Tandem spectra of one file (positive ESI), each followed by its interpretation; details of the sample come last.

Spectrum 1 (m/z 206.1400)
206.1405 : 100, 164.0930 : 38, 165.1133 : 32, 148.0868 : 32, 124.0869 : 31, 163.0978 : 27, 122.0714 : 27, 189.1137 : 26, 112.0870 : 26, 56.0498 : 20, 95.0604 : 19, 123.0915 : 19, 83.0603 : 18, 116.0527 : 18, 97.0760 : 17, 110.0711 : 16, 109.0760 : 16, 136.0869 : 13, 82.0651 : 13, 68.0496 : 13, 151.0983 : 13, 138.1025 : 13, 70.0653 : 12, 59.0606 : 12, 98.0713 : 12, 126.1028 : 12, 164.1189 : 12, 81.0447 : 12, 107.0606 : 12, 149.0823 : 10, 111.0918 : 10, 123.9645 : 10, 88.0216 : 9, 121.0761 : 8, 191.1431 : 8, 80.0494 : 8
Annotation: Ion formula probably C10H16N5+. Eluted at 308 s.
Fragment ions: 56.0498 C3H6N+; 59.0606 C2H7N2+; 68.0496 C4H6N+; 70.0653 C4H8N+; 80.0494 C5H6N+; 81.0447 C4H5N2+; 82.0651 C5H8N+; 83.0603 C4H7N2+; 95.0604 C5H7N2+; 97.0760 C5H9N2+; 98.0713 C4H8N3+; 107.0606 C6H7N2+ (loss of C4H9N3); 109.0760 C6H9N2+ (loss of C4H7N3); 110.0711 C5H8N3+ (loss of C5H8N2); 111.0918 C6H11N2+ (loss of C4H5N3); 112.0870 C5H10N3+ (loss of C5H6N2); 121.0761 C7H9N2+ (loss of C3H7N3); 122.0714 C6H8N3+ (loss of C4H8N2); 123.0915 C7H11N2+ (loss of C3H5N3); 124.0869 C6H10N3+ (loss of C4H6N2); 126.1028 C6H12N3+ (loss of C4H4N2); 136.0869 C7H10N3+ (loss of C3H6N2); 138.1025 C7H12N3+ (loss of C3H4N2); 148.0868 C8H10N3+ (loss of C2H6N2); 149.0823 C7H9N4+ (loss of C3H7N); 151.0983 C7H11N4+ (loss of C3H5N); 163.0978 C8H11N4+ (loss of C2H5N); 164.0930 C7H10N5+ (loss of C3H6); 164.1189 C9H14N3+ (loss of CH2N2); 165.1133 C8H13N4+ (loss of C2H3N); 189.1137 C10H13N4+ (loss of NH3); 206.1405 precursor

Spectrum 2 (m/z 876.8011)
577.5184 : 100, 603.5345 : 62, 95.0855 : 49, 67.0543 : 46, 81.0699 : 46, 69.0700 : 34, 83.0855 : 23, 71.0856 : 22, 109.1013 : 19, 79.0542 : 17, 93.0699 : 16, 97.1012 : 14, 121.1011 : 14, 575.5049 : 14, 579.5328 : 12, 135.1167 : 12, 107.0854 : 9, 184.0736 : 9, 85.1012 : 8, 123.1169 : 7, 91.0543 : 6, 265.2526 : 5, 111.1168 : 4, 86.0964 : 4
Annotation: Lipid: TG 52:2 (C55H102O6, [M+NH4]+). Eluted at 301 s.
Fragment ions: 67.0543 C5H7+; 69.0700 C5H9+; 71.0856 C5H11+; 79.0542 C6H7+; 81.0699 C6H9+; 83.0855 C6H11+; 85.1012 C6H13+; 91.0543 C7H7+; 93.0699 C7H9+; 95.0855 C7H11+; 97.1012 C7H13+; 107.0854 C8H11+; 109.1013 C8H13+; 111.1168 C8H15+; 121.1011 C9H13+; 123.1169 C9H15+; 135.1167 C10H15+; 265.2526 C18H33O+; 575.5049 C37H67O4+; 577.5184 C37H69O4+; 579.5328 C37H71O4+; 603.5345 C39H71O4+

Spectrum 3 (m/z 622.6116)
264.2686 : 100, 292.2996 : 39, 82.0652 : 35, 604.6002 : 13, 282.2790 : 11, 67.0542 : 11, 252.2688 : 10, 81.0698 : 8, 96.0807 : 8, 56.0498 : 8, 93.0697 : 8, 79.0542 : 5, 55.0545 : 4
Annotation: Fragments are those of a ceramide. Mass fits Cer 40:1;O2, C40H79NO3, as [M+H]+. Sum composition; the individual chains are not resolved. Eluted at 302 s.
Fragment ions: 55.0545 C4H7+; 56.0498 C3H6N+; 67.0542 C5H7+; 79.0542 C6H7+; 81.0698 C6H9+; 82.0652 C5H8N+; 93.0697 C7H9+; 96.0807 C6H10N+; 252.2688 C17H34N+; 264.2686 C18H34N+; 282.2790 C18H36NO+; 292.2996 C20H38N+

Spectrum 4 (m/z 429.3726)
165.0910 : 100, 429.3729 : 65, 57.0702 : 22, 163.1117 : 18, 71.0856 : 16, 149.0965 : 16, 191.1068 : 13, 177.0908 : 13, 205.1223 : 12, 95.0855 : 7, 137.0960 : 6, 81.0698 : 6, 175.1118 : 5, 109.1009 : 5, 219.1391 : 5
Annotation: Ion formula C29H49O2+; adduct and structure open. Class: Prenol lipids. Eluted at 306 s.
Candidates for C29H48O2 [M+H]+, with the chance of each: 0.26 Cc1c(C)c2c(c(C)c1O)CCC(C)(C=CCC(C)CCCC(C)CCCC(C)C)O2; 0.74 something else
Fragment ions: 57.0702 C4H9+; 71.0856 C5H11+; 81.0698 C6H9+; 95.0855 C7H11+; 109.1009 C8H13+; 137.0960 C9H13O+; 149.0965 C10H13O+; 163.1117 C11H15O+; 165.0910 C10H13O2+; 175.1118 C12H15O+; 177.0908 C11H13O2+; 191.1068 C12H15O2+; 205.1223 C13H17O2+; 429.3729 precursor

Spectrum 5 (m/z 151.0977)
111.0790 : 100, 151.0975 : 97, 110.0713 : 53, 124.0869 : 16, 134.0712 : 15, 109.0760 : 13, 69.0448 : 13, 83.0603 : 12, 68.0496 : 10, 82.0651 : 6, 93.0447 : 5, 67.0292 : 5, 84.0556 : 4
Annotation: Ion formula C7H11N4+; adduct and structure open. Eluted at 300 s.
Fragment ions: 67.0292 C3H3N2+ (loss of C4H8N2); 68.0496 C4H6N+ (loss of C3H5N3); 69.0448 C3H5N2+ (loss of C4H6N2); 82.0651 C5H8N+ (loss of C2H3N3); 83.0603 C4H7N2+ (loss of C3H4N2); 84.0556 C3H6N3+ (loss of C4H5N); 93.0447 C5H5N2+ (loss of C2H6N2); 109.0760 C6H9N2+ (loss of CH2N2); 110.0713 C5H8N3+ (loss of C2H3N); 124.0869 C6H10N3+ (loss of HCN); 134.0712 C7H8N3+ (loss of NH3); 151.0975 precursor

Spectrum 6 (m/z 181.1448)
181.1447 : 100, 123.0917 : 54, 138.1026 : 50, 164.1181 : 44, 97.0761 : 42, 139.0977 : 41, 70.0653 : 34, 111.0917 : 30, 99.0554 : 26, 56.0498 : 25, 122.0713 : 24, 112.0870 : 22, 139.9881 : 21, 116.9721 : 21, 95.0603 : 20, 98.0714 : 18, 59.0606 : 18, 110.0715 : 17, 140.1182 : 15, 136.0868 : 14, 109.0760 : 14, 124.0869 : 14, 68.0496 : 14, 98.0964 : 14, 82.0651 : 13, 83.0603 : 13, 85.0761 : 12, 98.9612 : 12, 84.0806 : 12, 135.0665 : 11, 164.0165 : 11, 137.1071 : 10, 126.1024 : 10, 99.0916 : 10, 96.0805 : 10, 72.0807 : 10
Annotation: Ion formula probably C9H17N4+. Eluted at 306 s.
Fragment ions: 56.0498 C3H6N+; 59.0606 C2H7N2+; 68.0496 C4H6N+; 70.0653 C4H8N+; 72.0807 C4H10N+; 82.0651 C5H8N+ (loss of C4H9N3); 83.0603 C4H7N2+ (loss of C5H10N2); 84.0806 C5H10N+ (loss of C4H7N3); 85.0761 C4H9N2+ (loss of C5H8N2); 95.0603 C5H7N2+ (loss of C4H10N2); 96.0805 C6H10N+ (loss of C3H7N3); 97.0761 C5H9N2+ (loss of C4H8N2); 98.0714 C4H8N3+ (loss of C5H9N); 98.0964 C6H12N+ (loss of C3H5N3); 99.0916 C5H11N2+ (loss of C4H6N2); 109.0760 C6H9N2+ (loss of C3H8N2); 110.0715 C5H8N3+ (loss of C4H9N); 111.0917 C6H11N2+ (loss of C3H6N2); 112.0870 C5H10N3+ (loss of C4H7N); 122.0713 C6H8N3+ (loss of C3H9N); 123.0917 C7H11N2+ (loss of C2H6N2); 124.0869 C6H10N3+ (loss of C3H7N); 126.1024 C6H12N3+ (loss of C3H5N); 136.0868 C7H10N3+ (loss of C2H7N); 137.1071 C8H13N2+ (loss of CH4N2); 138.1026 C7H12N3+ (loss of C2H5N); 139.0977 C6H11N4+ (loss of C3H6); 140.1182 C7H14N3+ (loss of C2H3N); 164.1181 C9H14N3+ (loss of NH3); 181.1447 precursor

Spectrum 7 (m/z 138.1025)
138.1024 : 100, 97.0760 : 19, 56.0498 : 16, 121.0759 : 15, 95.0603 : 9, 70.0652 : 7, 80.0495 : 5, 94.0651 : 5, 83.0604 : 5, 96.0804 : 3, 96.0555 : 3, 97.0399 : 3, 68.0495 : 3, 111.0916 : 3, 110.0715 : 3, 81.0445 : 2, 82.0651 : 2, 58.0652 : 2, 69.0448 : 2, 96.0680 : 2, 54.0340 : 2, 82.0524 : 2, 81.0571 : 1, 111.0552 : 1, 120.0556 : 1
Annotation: Ion formula C7H12N3+; adduct and structure open. Eluted at 302 s.
Fragment ions: 54.0340 C3H4N+ (loss of C4H8N2); 56.0498 C3H6N+ (loss of C4H6N2); 58.0652 C3H8N+ (loss of C4H4N2); 68.0495 C4H6N+ (loss of C3H6N2); 69.0448 C3H5N2+ (loss of C4H7N); 70.0652 C4H8N+ (loss of C3H4N2); 80.0495 C5H6N+ (loss of C2H6N2); 81.0445 C4H5N2+ (loss of C3H7N); 82.0651 C5H8N+ (loss of C2H4N2); 83.0604 C4H7N2+ (loss of C3H5N); 94.0651 C6H8N+ (loss of CH4N2); 95.0603 C5H7N2+ (loss of C2H5N); 96.0555 C4H6N3+ (loss of C3H6); 96.0804 C6H10N+ (loss of CH2N2); 97.0760 C5H9N2+ (loss of C2H3N); 110.0715 C5H8N3+ (loss of C2H4); 111.0916 C6H11N2+ (loss of HCN); 121.0759 C7H9N2+ (loss of NH3); 138.1024 precursor

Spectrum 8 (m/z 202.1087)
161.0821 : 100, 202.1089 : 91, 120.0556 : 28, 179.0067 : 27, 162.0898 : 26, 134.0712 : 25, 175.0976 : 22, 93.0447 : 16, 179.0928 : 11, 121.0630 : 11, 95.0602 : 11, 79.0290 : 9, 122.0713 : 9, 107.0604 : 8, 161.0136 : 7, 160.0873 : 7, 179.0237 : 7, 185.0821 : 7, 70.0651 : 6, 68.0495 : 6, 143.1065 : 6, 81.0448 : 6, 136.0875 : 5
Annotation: Ion formula probably C10H12N5+. Eluted at 302 s.
Fragment ions: 68.0495 C4H6N+; 70.0651 C4H8N+; 79.0290 C4H3N2+; 81.0448 C4H5N2+; 93.0447 C5H5N2+; 95.0602 C5H7N2+; 107.0604 C6H7N2+ (loss of C4H5N3); 120.0556 C6H6N3+ (loss of C4H6N2); 121.0630 C6H7N3+•; 122.0713 C6H8N3+ (loss of C4H4N2); 134.0712 C7H8N3+ (loss of C3H4N2); 136.0875 C7H10N3+ (loss of C3H2N2); 160.0873 C9H10N3+ (loss of CH2N2); 161.0821 C8H9N4+ (loss of C2H3N); 162.0898 C8H10N4+•; 175.0976 C9H11N4+ (loss of HCN); 185.0821 C10H9N4+ (loss of NH3); 202.1089 precursor

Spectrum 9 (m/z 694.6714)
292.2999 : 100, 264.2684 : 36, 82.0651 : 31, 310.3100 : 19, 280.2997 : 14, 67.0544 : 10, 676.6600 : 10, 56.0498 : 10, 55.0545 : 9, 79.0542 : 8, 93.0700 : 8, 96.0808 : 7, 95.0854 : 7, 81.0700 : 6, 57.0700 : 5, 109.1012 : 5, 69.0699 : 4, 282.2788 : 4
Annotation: Ion C44H88NO4+, likely [M+H]+ of C44H87NO4; structure open. Class: Sphingolipids. Eluted at 306 s.
Fragment ions: 55.0545 C4H7+; 56.0498 C3H6N+; 57.0700 C4H9+; 67.0544 C5H7+; 69.0699 C5H9+; 79.0542 C6H7+; 81.0700 C6H9+; 82.0651 C5H8N+; 93.0700 C7H9+; 95.0854 C7H11+; 96.0808 C6H10N+; 109.1012 C8H13+; 264.2684 C18H34N+; 280.2997 C19H38N+; 282.2788 C18H36NO+; 292.2999 C20H38N+; 310.3100 C20H40NO+; 676.6600 C44H86NO3+ (loss of H2O)

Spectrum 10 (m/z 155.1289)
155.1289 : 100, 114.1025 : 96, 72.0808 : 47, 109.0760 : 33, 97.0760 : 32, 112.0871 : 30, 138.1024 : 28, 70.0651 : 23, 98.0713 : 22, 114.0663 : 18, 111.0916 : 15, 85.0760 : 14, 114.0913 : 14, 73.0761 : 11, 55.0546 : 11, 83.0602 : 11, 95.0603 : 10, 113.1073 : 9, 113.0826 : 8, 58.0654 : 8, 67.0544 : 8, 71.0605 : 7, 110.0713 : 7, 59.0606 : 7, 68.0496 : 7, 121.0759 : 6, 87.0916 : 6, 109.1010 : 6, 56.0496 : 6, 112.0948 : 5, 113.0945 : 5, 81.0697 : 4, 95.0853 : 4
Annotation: Ion formula C7H15N4+; adduct and structure open. Eluted at 310 s.
Fragment ions: 55.0546 C4H7+; 56.0496 C3H6N+ (loss of C4H9N3); 58.0654 C3H8N+ (loss of C4H7N3); 59.0606 C2H7N2+ (loss of C5H8N2); 67.0544 C5H7+ (loss of C2H8N4); 68.0496 C4H6N+ (loss of C3H9N3); 70.0651 C4H8N+ (loss of C3H7N3); 71.0605 C3H7N2+ (loss of C4H8N2); 72.0808 C4H10N+ (loss of C3H5N3); 73.0761 C3H9N2+ (loss of C4H6N2); 83.0602 C4H7N2+ (loss of C3H8N2); 85.0760 C4H9N2+ (loss of C3H6N2); 87.0916 C4H11N2+ (loss of C3H4N2); 95.0603 C5H7N2+ (loss of C2H8N2); 97.0760 C5H9N2+ (loss of C2H6N2); 98.0713 C4H8N3+ (loss of C3H7N); 109.0760 C6H9N2+ (loss of CH6N2); 110.0713 C5H8N3+ (loss of C2H7N); 111.0916 C6H11N2+ (loss of CH4N2); 112.0871 C5H10N3+ (loss of C2H5N); 113.0826 C4H9N4+ (loss of C3H6); 113.1073 C6H13N2+ (loss of CH2N2); 114.1025 C5H12N3+ (loss of C2H3N); 138.1024 C7H12N3+ (loss of NH3); 155.1289 precursor

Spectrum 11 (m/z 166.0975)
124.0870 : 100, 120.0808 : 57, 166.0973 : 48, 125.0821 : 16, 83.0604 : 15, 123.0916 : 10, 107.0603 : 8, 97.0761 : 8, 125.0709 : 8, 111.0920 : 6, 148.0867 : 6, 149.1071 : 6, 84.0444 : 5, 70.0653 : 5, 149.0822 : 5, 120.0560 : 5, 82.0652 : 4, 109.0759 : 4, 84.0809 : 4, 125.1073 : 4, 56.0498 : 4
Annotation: Ion formula C8H12N3O+; adduct and structure open. Eluted at 306 s.
Fragment ions: 56.0498 C3H6N+; 70.0653 C4H8N+ (loss of C4H4N2O); 82.0652 C5H8N+ (loss of C3H4N2O); 83.0604 C4H7N2+ (loss of C4H5NO); 84.0444 C4H6NO+ (loss of C4H6N2); 84.0809 C5H10N+ (loss of C3H2N2O); 97.0761 C5H9N2+ (loss of C3H3NO); 107.0603 C6H7N2+ (loss of C2H5NO); 109.0759 C6H9N2+ (loss of C2H3NO); 111.0920 C6H11N2+ (loss of C2HNO); 120.0560 C6H6N3+ (loss of C2H6O); 123.0916 C7H11N2+ (loss of HNCO); 124.0870 C6H10N3+ (loss of C2H2O); 125.0709 C6H9N2O+ (loss of C2H3N); 148.0867 C8H10N3+ (loss of H2O); 166.0973 precursor

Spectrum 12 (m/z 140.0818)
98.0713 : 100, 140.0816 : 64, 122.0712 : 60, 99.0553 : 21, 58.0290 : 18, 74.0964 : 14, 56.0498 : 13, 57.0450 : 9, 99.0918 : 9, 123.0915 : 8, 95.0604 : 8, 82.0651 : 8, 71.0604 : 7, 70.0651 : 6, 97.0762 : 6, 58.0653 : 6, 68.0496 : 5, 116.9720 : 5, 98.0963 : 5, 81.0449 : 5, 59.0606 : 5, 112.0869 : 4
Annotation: Ion C6H10N3O+, likely [M+H]+ of C6H9N3O; structure open. Eluted at 301 s.
Fragment ions: 56.0498 C3H6N+ (loss of C3H4N2O); 57.0450 C2H5N2+ (loss of C4H5NO); 58.0290 C2H4NO+ (loss of C4H6N2); 58.0653 C3H8N+ (loss of C3H2N2O); 59.0606 C2H7N2+ (loss of C4H3NO); 68.0496 C4H6N+ (loss of C2H4N2O); 70.0651 C4H8N+ (loss of C2H2N2O); 71.0604 C3H7N2+ (loss of C3H3NO); 81.0449 C4H5N2+ (loss of C2H5NO); 82.0651 C5H8N+ (loss of CH2N2O); 95.0604 C5H7N2+ (loss of CH3NO); 97.0762 C5H9N2+ (loss of HNCO); 98.0713 C4H8N3+ (loss of C2H2O); 99.0553 C4H7N2O+ (loss of C2H3N); 112.0869 C5H10N3+ (loss of CO); 122.0712 C6H8N3+ (loss of H2O); 140.0816 precursor

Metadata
Sample origin: Mus musculus
Acquired on: Q Exactive
Study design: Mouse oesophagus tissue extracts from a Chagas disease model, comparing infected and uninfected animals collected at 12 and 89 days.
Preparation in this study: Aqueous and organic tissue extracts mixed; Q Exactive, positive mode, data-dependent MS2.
Sample: method: Q Exactive, positive mode, ddMS2; extract: aqueous and organic extracts mixed; material: oesophagus tissue
Project: Mice GIMap Oesophagus Positive
Repository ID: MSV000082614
